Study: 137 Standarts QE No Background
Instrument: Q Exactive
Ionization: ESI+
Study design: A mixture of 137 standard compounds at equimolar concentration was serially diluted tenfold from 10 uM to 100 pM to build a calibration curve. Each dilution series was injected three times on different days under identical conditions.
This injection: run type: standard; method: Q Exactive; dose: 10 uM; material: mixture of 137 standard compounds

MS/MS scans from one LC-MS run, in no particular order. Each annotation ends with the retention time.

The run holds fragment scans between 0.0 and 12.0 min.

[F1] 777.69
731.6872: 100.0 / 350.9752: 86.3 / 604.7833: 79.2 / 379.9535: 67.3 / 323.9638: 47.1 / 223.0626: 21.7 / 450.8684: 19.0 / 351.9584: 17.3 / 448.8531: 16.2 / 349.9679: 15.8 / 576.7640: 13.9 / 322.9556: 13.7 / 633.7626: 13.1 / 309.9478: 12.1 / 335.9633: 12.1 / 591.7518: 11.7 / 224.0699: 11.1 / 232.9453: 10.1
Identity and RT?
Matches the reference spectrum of Thyroxine. Formula C15H11I4NO4, ion [M+H]+, structure NC(Cc1cc(I)c(Oc2cc(I)c(O)c(I)c2)c(I)c1)C(=O)O. Class: Organic acids and derivatives / Carboxylic acids and derivatives. Observed at 4.72 min.

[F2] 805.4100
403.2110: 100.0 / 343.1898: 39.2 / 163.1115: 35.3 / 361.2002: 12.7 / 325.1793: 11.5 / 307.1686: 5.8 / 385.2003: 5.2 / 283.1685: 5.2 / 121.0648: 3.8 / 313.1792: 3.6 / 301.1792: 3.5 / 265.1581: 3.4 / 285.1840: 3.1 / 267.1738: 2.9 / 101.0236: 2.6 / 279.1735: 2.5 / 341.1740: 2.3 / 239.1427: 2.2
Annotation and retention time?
[2M+H]+, C23H30O6, CC(=O)OCC(=O)C1(O)CCC2C3CCC4=CC(=O)CCC4(C)C3C(=O)CC21C, Cortisone acetate [level 2]. Class: Steroids and steroid derivatives. Observed at 5.12 min.
Peak formulas, by exact mass: 101.0236: C4H5O3+ from *C(=O)COC(C)=O | 121.0648: C8H9O+ | 163.1115: C11H15O+ | 239.1427: C17H19O+ | 265.1581: C19H21O+ | 267.1738: C19H23O+ | 279.1735: C20H23O+ | 283.1685: C19H23O2+ | 285.1840: C19H25O2+ | 301.1792: C19H25O3+ from *C1(O)CCC2C3CCC4=CC(=O)CCC4(C)C3C(=O)CC21C | 307.1686: C21H23O2+ | 313.1792: C20H25O3+ | 325.1793: C21H25O3+ | 343.1898: C21H27O4+ from *CC(=O)C1(O)CCC2C3CCC4=CC(=O)CCC4(C)C3C(=O)CC21C | 361.2002: C21H29O5+ from *OCC(=O)C1(O)CCC2C3CCC4=CC(=O)CCC4(C)C3C(=O)CC21C | 385.2003: C23H29O5+ | 403.2110: C23H31O6+

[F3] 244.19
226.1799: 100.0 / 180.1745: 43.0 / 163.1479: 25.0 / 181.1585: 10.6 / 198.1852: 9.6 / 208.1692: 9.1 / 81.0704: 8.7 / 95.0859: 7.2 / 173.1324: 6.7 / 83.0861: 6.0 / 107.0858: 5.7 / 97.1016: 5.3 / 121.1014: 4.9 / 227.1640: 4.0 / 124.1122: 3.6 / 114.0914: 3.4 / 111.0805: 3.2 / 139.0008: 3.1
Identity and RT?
[M+H]+ of N-Undecanoylglycine (C13H25NO3); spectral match. CCCCCCCCCCC(=O)NCC(=O)O The spectrum does not place double bonds or branches. (Organic acids and derivatives > Carboxylic acids and derivatives). Observed at 4.67 min.
Peak formulas, by exact mass: 81.0704: C6H9+ | 83.0861: C6H11+ | 95.0859: C7H11+ | 97.1016: C7H13+ | 107.0858: C8H11+ | 111.0805: C7H11O+ | 121.1014: C9H13+ | 163.1479: C12H19+ loss of CH7NO3 | 173.1324: C13H17+ loss of H9NO3 | 180.1745: C12H22N+ loss of CH2O2 + H2O | 181.1585: C12H21O+ loss of CH5NO2 | 198.1852: C12H24NO+ loss of CH2O2 | 226.1799: C13H24NO2+ loss of H2O

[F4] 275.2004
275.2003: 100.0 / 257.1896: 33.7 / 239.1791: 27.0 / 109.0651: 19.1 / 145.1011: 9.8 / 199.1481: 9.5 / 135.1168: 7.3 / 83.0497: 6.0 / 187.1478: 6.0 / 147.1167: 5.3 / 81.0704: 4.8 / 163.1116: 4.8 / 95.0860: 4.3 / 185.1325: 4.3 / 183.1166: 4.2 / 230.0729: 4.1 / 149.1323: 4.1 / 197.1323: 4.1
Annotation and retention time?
[M+H]+, C18H26O2, CC12CCC3C4CCC(=O)C=C4CCC3C1CCC2O, Nandrolone [level 2] The spectrum does not separate it from CC12CCC3C4=C(CCC3C1CCC2O)CC(=O)CC4. (Lipids and lipid-like molecules / Steroids and steroid derivatives). Observed at 5.25 min.
Peak formulas, by exact mass: 81.0704: C6H9+ | 83.0497: C5H7O+ | 95.0860: C7H11+ | 109.0651: C7H9O+ | 135.1168: C10H15+ | 145.1011: C11H13+ | 147.1167: C11H15+ | 149.1323: C11H17+ | 163.1116: C11H15O+ | 185.1325: C14H17+ loss of C4H10O2 | 187.1478: C14H19+ loss of C4H8O2 | 197.1323: C15H17+ loss of C3H10O2 | 199.1481: C15H19+ loss of C3H8O2 | 239.1791: C18H23+ loss of 2 H2O | 257.1896: C18H25O+ loss of H2O | 275.2003: precursor

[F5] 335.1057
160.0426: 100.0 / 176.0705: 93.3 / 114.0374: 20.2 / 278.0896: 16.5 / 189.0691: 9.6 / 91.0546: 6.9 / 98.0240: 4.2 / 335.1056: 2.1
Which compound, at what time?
[M+H]+, C16H18N2O4S, CC1(C)SC2C(NC(=O)Cc3ccccc3)C(=O)N2C1C(=O)O, Penicillin G [level 2]. (Carboxylic acids and derivatives). Observed at 4.34 min.
Peak formulas, by exact mass: 91.0546: C7H7+ benzyl/tropylium | 98.0240: C4H4NO2+ | 114.0374: C5H8NS+ | 160.0426: C6H10NO2S+ | 176.0705: C10H10NO2+ | 335.1056: precursor

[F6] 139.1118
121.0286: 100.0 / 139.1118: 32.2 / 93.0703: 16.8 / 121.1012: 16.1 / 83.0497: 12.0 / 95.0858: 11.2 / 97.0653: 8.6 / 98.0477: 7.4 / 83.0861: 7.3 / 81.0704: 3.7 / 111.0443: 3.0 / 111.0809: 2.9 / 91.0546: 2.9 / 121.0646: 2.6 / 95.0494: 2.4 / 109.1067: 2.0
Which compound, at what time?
[M+H-H2O]+, C9H16O2, O=CC=CC(O)CCCCC, 4S-Hydroxy-2E-nonenal [level 2]. Compound class: Lipids and lipid-like molecules / Fatty Acyls. Observed at 0.13 min.
Peak formulas, by exact mass: 81.0704: C6H9+ loss of C3H6O | 83.0497: C5H7O+ loss of C4H8 | 83.0861: C6H11+ loss of C3H4O | 91.0546: C7H7+ loss of C2H8O | 93.0703: C7H9+ loss of C2H6O | 95.0494: C6H7O+ loss of C3H8 | 95.0858: C7H11+ loss of C2H4O | 97.0653: C6H9O+ loss of C3H6 | 111.0809: C7H11O+ loss of C2H4 | 121.1012: C9H13+ loss of H2O | 139.1118: precursor

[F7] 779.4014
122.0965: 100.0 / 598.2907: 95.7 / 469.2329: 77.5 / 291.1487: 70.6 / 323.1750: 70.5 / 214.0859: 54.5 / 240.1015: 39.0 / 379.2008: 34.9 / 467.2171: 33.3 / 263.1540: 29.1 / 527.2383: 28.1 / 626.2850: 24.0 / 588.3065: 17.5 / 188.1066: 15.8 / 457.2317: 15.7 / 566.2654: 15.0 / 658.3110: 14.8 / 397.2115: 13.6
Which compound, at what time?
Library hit: Vinorelbine; C45H54N4O8; [M+H]+; CCC1=CC2CN(C1)Cc1c([nH]c3ccccc13)C(C(=O)OC)(c1cc3c(cc1OC)N(C)C1C(O)(C(=O)OC)C(OC(C)=O)C4(CC)C=CCN5CCC31C54)C2. Belongs to Vinca alkaloids. Observed at 4.72 min.
Peak formulas, by exact mass: 122.0965: C8H12N+ | 188.1066: C12H14NO+ | 214.0859: C13H12NO2+ | 240.1015: C15H14NO2+ | 263.1540: C18H19N2+ | 291.1487: C19H19N2O+ | 323.1750: C20H23N2O2+ from *C1(C(=O)OC)CC2C=C(CC)CN(Cc3c1[nH]c1ccccc31)C2 | 379.2008: C23H27N2O3+ | 397.2115: C23H29N2O4+ | 457.2317: C25H33N2O6+ | 467.2171: C26H31N2O6+ | 469.2329: C26H33N2O6+ | 527.2383: C28H35N2O8+ | 566.2654: C34H36N3O5+ | 588.3065: C34H42N3O6+ | 598.2907: C35H40N3O6+ | 626.2850: C36H40N3O7+ | 658.3110: C37H44N3O8+

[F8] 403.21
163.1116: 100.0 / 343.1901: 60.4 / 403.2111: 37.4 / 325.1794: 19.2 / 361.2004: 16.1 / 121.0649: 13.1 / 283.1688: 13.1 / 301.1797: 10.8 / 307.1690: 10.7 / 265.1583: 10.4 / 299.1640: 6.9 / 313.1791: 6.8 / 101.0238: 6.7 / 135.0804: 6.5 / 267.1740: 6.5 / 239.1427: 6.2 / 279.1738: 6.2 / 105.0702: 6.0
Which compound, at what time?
[M+H]+, C23H30O6, CC(=O)OCC(=O)C1(O)CCC2C3CC=C4CC(=O)CCC4(C)C3C(=O)CC21C, Cortisone acetate [level 2]. Observed at 5.29 min.
Peak formulas, by exact mass: 101.0238: C4H5O3+ from *C(=O)COC(C)=O | 105.0702: C8H9+ | 121.0649: C8H9O+ | 135.0804: C9H11O+ | 163.1116: C11H15O+ | 239.1427: C17H19O+ | 265.1583: C19H21O+ | 267.1740: C19H23O+ | 279.1738: C20H23O+ | 283.1688: C19H23O2+ | 299.1640: C19H23O3+ | 301.1797: C19H25O3+ from *C1(O)CCC2C3CC=C4CC(=O)CCC4(C)C3C(=O)CC21C | 307.1690: C21H23O2+ loss of C2H8O4 | 313.1791: C20H25O3+ loss of C3H6O3 | 325.1794: C21H25O3+ loss of C2H6O3 | 343.1901: C21H27O4+ from *CC(=O)C1(O)CCC2C3CC=C4CC(=O)CCC4(C)C3C(=O)CC21C | 361.2004: C21H29O5+ loss of C2H2O | 403.2111: precursor

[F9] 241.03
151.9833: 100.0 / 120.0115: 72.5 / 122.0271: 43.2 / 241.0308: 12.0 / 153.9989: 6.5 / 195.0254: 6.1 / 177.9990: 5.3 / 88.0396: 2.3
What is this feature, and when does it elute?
C6H12N2O4S2, seen as [M+H]+. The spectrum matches Cystine, NC(CSSCC(N)C(=O)O)C(=O)O (MSI level 2). Class: Organic acids and derivatives / Carboxylic acids and derivatives. Observed at 0.57 min.
Peak formulas, by exact mass: 88.0396: C3H6NO2+ | 120.0115: C3H6NO2S+ | 122.0271: C3H8NO2S+ | 151.9833: C3H6NO2S2+ loss of C3H7NO2 | 153.9989: C3H8NO2S2+ loss of C3H5NO2 | 177.9990: C5H8NO2S2+ loss of CH5NO2 | 195.0254: C5H11N2O2S2+ loss of CH2O2 | 241.0308: precursor

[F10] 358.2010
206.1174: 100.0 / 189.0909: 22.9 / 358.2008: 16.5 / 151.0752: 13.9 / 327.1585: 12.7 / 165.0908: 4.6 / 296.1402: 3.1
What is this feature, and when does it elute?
[M+H]+ of Laudanosine (C21H27NO4); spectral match. COc1ccc(CC2c3cc(OC)c(OC)cc3CCN2C)cc1OC. Belongs to Isoquinolines and derivatives. Observed at 3.52 min.
Peak formulas, by exact mass: 151.0752: C9H11O2+ from *Cc1ccc(OC)c(OC)c1 | 165.0908: C10H13O2+ | 189.0909: C12H13O2+ | 206.1174: C12H16NO2+ from *C1c2cc(OC)c(OC)cc2CCN1C | 327.1585: C20H23O4+ loss of CH5N | 358.2008: precursor

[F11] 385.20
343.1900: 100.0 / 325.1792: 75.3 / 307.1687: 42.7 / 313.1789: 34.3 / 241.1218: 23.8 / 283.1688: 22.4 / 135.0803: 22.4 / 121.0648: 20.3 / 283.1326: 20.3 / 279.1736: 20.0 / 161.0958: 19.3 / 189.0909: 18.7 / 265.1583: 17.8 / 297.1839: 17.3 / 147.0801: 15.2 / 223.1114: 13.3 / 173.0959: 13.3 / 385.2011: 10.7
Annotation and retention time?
[M+H-H2O]+ of Cortisone acetate (C23H30O6); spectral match. CC(=O)OCC(=O)C1(O)CCC2C3CCC4=CC(=O)CCC4(C)C3C(=O)CC21C. Compound class: Lipids and lipid-like molecules / Steroids and steroid derivatives. Observed at 5.11 min.
Peak formulas, by exact mass: 121.0648: C8H9O+ | 135.0803: C9H11O+ | 147.0801: C10H11O+ | 161.0958: C11H13O+ | 173.0959: C12H13O+ | 189.0909: C12H13O2+ | 223.1114: C16H15O+ | 241.1218: C16H17O2+ | 265.1583: C19H21O+ | 279.1736: C20H23O+ | 283.1326: C18H19O3+ | 283.1688: C19H23O2+ | 297.1839: C20H25O2+ loss of C3H4O3 | 307.1687: C21H23O2+ loss of C2H6O3 | 313.1789: C20H25O3+ loss of C3H4O2 | 325.1792: C21H25O3+ loss of C2H4O2 | 343.1900: C21H27O4+ loss of C2H2O | 385.2011: precursor

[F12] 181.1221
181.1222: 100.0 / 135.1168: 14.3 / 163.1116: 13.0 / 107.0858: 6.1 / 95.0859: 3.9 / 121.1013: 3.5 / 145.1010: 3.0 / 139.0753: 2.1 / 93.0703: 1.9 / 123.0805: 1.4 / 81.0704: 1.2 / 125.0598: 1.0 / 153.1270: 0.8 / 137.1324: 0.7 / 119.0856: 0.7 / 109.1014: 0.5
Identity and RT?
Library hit: Dihydroactinidiolide; C11H16O2; [M+H]+; CC1(C)CCCC2(C)OC(=O)C=C12. Belongs to Organoheterocyclic compounds > Benzofurans. Observed at 4.91 min.
Peak formulas, by exact mass: 81.0704: C6H9+ | 93.0703: C7H9+ loss of C4H8O2 | 95.0859: C7H11+ loss of C4H6O2 | 107.0858: C8H11+ loss of C3H6O2 | 109.1014: C8H13+ loss of C3H4O2 | 119.0856: C9H11+ loss of C2H6O2 | 121.1013: C9H13+ loss of C2H4O2 | 123.0805: C8H11O+ loss of C3H6O | 125.0598: C7H9O2+ loss of C4H8 | 135.1168: C10H15+ loss of CH2O2 | 137.1324: C10H17+ loss of CO2 | 139.0753: C8H11O2+ loss of C3H6 | 145.1010: C11H13+ loss of 2 H2O | 153.1270: C10H17O+ loss of CO | 163.1116: C11H15O+ loss of H2O | 181.1222: precursor

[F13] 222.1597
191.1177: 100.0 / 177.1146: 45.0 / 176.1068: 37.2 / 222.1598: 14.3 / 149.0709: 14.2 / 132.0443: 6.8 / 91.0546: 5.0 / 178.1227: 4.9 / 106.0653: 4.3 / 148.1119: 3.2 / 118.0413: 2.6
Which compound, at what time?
Level 2: Procarbazine | C12H19N3O | [M+H]+ | CNNCc1ccc(C(=O)NC(C)C)cc1. Class: Benzenoids / Benzene and substituted derivatives. Observed at 1.81 min.
Peak formulas, by exact mass: 91.0546: C7H7+ benzyl/tropylium | 106.0653: C7H8N+ | 148.1119: C10H14N+ loss of C2H6N2O | 149.0709: C8H9N2O+ loss of C4H11N | 176.1068: C11H14NO+ loss of CH6N2 | 178.1227: C11H16NO+ loss of CH4N2 | 191.1177: C11H15N2O+ loss of CH5N | 222.1598: precursor

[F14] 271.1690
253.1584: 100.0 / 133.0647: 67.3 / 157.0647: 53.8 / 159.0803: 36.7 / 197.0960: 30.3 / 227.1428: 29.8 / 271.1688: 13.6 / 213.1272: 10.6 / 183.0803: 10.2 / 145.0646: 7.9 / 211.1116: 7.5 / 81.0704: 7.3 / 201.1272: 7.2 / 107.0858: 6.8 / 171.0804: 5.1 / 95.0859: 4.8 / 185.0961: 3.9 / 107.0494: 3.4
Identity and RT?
Estriol, C18H24O3, [M+H-H2O]+, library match (level 2). SMILES CC12CCC3c4ccc(O)cc4CCC3C1CC(O)C2O. Class: Lipids and lipid-like molecules / Steroids and steroid derivatives. Observed at 3.99 min.
Peak formulas, by exact mass: 81.0704: C6H9+ | 95.0859: C7H11+ | 107.0494: C7H7O+ | 107.0858: C8H11+ | 133.0647: C9H9O+ | 145.0646: C10H9O+ | 157.0647: C11H9O+ | 159.0803: C11H11O+ | 171.0804: C12H11O+ | 183.0803: C13H11O+ loss of C5H12O | 185.0961: C13H13O+ loss of C5H10O | 197.0960: C14H13O+ loss of C4H10O | 201.1272: C14H17O+ loss of C4H6O | 211.1116: C15H15O+ loss of C3H8O | 213.1272: C15H17O+ loss of C3H6O | 227.1428: C16H19O+ loss of C2H4O | 253.1584: C18H21O+ loss of H2O | 271.1688: precursor

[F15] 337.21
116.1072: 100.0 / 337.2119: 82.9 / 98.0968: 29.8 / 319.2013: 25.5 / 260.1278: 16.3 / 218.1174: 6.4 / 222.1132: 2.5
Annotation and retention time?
C18H28N2O4, seen as [M+H]+. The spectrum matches Acebutolol, N(C(=O)CCC)c1ccc(OCC(O)CNC(C)C)c(C(C)=O)c1 (MSI level 2). Belongs to Organic oxygen compounds > Organooxygen compounds. Observed at 3.25 min.
Peak formulas, by exact mass: 98.0968: C6H12N+ | 116.1072: C6H14NO+ from *CC(O)CNC(C)C | 218.1174: C13H16NO2+ | 222.1132: C12H16NO3+ from *Oc1ccc(NC(=O)CCC)cc1C(C)=O | 260.1278: C15H18NO3+ loss of C3H11NO | 319.2013: C18H27N2O3+ loss of H2O | 337.2119: precursor

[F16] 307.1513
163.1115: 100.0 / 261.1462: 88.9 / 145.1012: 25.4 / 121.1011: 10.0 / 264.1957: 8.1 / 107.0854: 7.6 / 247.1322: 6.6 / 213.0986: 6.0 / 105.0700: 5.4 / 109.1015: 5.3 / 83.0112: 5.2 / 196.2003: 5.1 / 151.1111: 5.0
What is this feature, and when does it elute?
Formula C15H24O5, ion [M+Na]+. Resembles Dihydroartemisinin (CC1CCC2C(C)C(O)OC3OC4(C)CCC1C32OO4) but not peak for peak; possibly an isomer. Belongs to Lipids and lipid-like molecules > Prenol lipids. Observed at 5.17 min.
Peak formulas, by exact mass: 105.0700: C8H9+ | 107.0854: C8H11+ | 145.1012: C11H13+ | 163.1115: C11H15O+ | 247.1322: C15H19O3+ loss of H5NaO2 | 261.1462: C14H22NaO3+ loss of CH2O2

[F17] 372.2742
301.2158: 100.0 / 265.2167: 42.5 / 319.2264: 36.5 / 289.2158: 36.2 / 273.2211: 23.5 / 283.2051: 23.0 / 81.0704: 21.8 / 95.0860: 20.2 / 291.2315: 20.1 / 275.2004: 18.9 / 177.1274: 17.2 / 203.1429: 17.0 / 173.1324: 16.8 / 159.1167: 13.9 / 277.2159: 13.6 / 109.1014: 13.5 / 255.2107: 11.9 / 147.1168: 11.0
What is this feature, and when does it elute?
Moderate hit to alprostadil, C1(O)CC(=O)C(CCCCCCC(=O)O)C1C=CC(O)CCCCC; C20H34O5 as [M+NH4]+. The formula is firmer than the structure. Class: Fatty Acyls. Observed at 4.88 min.
Peak formulas, by exact mass: 81.0704: C6H9+ | 95.0860: C7H11+ | 109.1014: C8H13+ | 159.1167: C12H15+ | 173.1324: C13H17+ | 177.1274: C12H17O+ | 203.1429: C14H19O+ | 255.2107: C19H27+ | 265.2167: C17H29O2+ | 273.2211: C19H29O+ loss of CH9NO4 | 275.2004: C18H27O2+ loss of C2H11NO3 | 277.2159: C18H29O2+ loss of C2H9NO3 | 283.2051: C20H27O+ loss of H11NO4 | 289.2158: C19H29O2+ loss of CH9NO3 | 291.2315: C19H31O2+ loss of CH7NO3 | 301.2158: C20H29O2+ loss of H9NO3 | 319.2264: C20H31O3+ loss of 2 H2O + NH3

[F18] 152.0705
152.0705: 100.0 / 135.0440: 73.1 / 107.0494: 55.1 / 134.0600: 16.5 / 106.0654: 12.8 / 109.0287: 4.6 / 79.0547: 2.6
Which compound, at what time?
Putatively Norepinephrine (C8H11NO3, [M+H-H2O]+): c1(C(O)CN)ccc(O)c(O)c1. Class: Phenols. Observed at 0.49 min.
Peak formulas, by exact mass: 79.0547: C6H7+ loss of C2H3NO2 | 106.0654: C7H8N+ loss of CH2O2 | 107.0494: C7H7O+ loss of CH3NO | 109.0287: C6H5O2+ loss of C2H5N | 134.0600: C8H8NO+ loss of H2O | 135.0440: C8H7O2+ loss of NH3 | 152.0705: precursor

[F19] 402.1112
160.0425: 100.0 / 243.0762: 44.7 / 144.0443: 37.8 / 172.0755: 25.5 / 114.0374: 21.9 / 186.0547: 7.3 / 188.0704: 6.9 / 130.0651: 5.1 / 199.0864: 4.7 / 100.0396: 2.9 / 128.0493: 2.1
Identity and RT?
[M+H]+ of oxacillin (C19H19N3O5S); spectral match. Cc1onc(-c2ccccc2)c1C(=O)NC1C(=O)N2C1SC(C)(C)C2C(=O)O. Class: Organic acids and derivatives > Carboxylic acids and derivatives. Observed at 4.81 min.
Peak formulas, by exact mass: 100.0396: C4H6NO2+ | 114.0374: C5H8NS+ | 128.0493: C9H6N+ | 130.0651: C9H8N+ | 144.0443: C9H6NO+ | 160.0425: C6H10NO2S+ | 172.0755: C11H10NO+ | 188.0704: C11H10NO2+ from *C(=O)c1c(-c2ccccc2)noc1C | 199.0864: C12H11N2O+ | 243.0762: C13H11N2O3+

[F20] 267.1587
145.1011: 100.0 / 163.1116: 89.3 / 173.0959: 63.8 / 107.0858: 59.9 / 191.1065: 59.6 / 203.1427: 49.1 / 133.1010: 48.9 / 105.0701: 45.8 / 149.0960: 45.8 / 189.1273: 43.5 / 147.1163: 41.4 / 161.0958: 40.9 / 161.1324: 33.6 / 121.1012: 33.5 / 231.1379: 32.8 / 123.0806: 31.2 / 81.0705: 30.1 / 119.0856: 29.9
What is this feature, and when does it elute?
Dihydroartemisinin, C15H24O5, [M+H-H2O]+, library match (level 2). SMILES CC1CCC2C(C)C(O)OC3OC4(C)CCC1C32OO4. Compound class: Prenol lipids. Observed at 5.71 min.
Peak formulas, by exact mass: 81.0705: C6H9+ | 105.0701: C8H9+ | 107.0858: C8H11+ | 119.0856: C9H11+ | 121.1012: C9H13+ | 123.0806: C8H11O+ | 133.1010: C10H13+ | 145.1011: C11H13+ | 147.1163: C11H15+ | 149.0960: C10H13O+ | 161.0958: C11H13O+ | 161.1324: C12H17+ | 163.1116: C11H15O+ | 173.0959: C12H13O+ loss of C3H10O3 | 189.1273: C13H17O+ loss of C2H6O3 | 191.1065: C12H15O2+ loss of C3H8O2 | 203.1427: C14H19O+ loss of CH2O2 + H2O | 231.1379: C15H19O2+ loss of 2 H2O

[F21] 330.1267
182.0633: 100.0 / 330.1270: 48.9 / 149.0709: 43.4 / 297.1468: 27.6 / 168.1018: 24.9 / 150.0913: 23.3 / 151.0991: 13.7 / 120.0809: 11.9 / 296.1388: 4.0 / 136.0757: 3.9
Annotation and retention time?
[M+H]+, C17H19N3O2S, COc1ccc2nc(SCc3ncc(C)c(OC)c3C)[nH]c2c1, Ufiprazole [level 2]. Compound class: Benzimidazoles. Observed at 3.81 min.
Peak formulas, by exact mass: 120.0809: C8H10N+ | 136.0757: C8H10NO+ from *c1ncc(C)c(OC)c1C | 149.0709: C8H9N2O+ from *c1nc2ccc(OC)cc2[nH]1 | 150.0913: C9H12NO+ from *Cc1ncc(C)c(OC)c1C | 151.0991: C9H13NO+• | 168.1018: C9H14NO2+ | 182.0633: C9H12NOS+ from *SCc1ncc(C)c(OC)c1C | 297.1468: C17H19N3O2+• | 330.1270: precursor

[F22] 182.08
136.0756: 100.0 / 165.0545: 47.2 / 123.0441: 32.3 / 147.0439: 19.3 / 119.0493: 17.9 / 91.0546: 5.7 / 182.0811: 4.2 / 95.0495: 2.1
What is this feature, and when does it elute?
Putatively Tyrosine (C9H11NO3, [M+H]+): NC(Cc1ccc(O)cc1)C(=O)O. Class: Organic acids and derivatives > Carboxylic acids and derivatives. Observed at 0.53 min.
Peak formulas, by exact mass: 91.0546: C7H7+ loss of C2H5NO3 | 95.0495: C6H7O+ loss of C3H5NO2 | 119.0493: C8H7O+ loss of CH5NO2 | 123.0441: C7H7O2+ loss of C2H5NO | 136.0756: C8H10NO+ loss of CH2O2 | 147.0439: C9H7O2+ loss of H2O + NH3 | 165.0545: C9H9O3+ loss of NH3 | 182.0811: precursor

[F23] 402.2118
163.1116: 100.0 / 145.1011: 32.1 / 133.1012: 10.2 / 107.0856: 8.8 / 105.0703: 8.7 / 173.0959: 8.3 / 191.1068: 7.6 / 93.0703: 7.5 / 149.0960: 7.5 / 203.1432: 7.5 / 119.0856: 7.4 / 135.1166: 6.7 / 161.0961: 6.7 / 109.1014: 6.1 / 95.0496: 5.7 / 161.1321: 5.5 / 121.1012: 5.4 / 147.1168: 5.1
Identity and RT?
Level 2: Artesunate | C19H28O8 | [M+NH4]+ | CC1CCC2C(C)C(OC(=O)CCC(=O)O)OC3OC4(C)CCC1C32OO4. (Prenol lipids). Observed at 5.70 min.
Peak formulas, by exact mass: 93.0703: C7H9+ | 95.0496: C6H7O+ | 105.0703: C8H9+ | 107.0856: C8H11+ | 109.1014: C8H13+ | 119.0856: C9H11+ | 121.1012: C9H13+ | 133.1012: C10H13+ | 135.1166: C10H15+ | 145.1011: C11H13+ | 147.1168: C11H15+ | 149.0960: C10H13O+ | 161.0961: C11H13O+ | 161.1321: C12H17+ | 163.1116: C11H15O+ | 173.0959: C12H13O+ | 191.1068: C12H15O2+ | 203.1432: C14H19O+

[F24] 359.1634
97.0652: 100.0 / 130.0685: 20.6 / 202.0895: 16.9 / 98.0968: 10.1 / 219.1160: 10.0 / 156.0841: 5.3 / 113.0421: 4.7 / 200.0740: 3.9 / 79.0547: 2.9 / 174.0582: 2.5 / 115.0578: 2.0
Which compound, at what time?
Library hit: Cilastatin; C16H26N2O5S; [M+H]+; CC1(C)CC1C(=O)NC(=CCCCCSCC(N)C(=O)O)C(=O)O. Class: Organic acids and derivatives / Carboxylic acids and derivatives. Observed at 3.01 min.
Peak formulas, by exact mass: 79.0547: C6H7+ | 97.0652: C6H9O+ from *C(=O)C1CC1(C)C | 98.0968: C6H12N+ | 113.0421: C6H9S+ | 115.0578: C6H11S+ | 130.0685: C6H12NS+ | 156.0841: C8H14NS+ | 174.0582: C7H12NO2S+ | 200.0740: C9H14NO2S+ | 202.0895: C9H16NO2S+ | 219.1160: C9H19N2O2S+
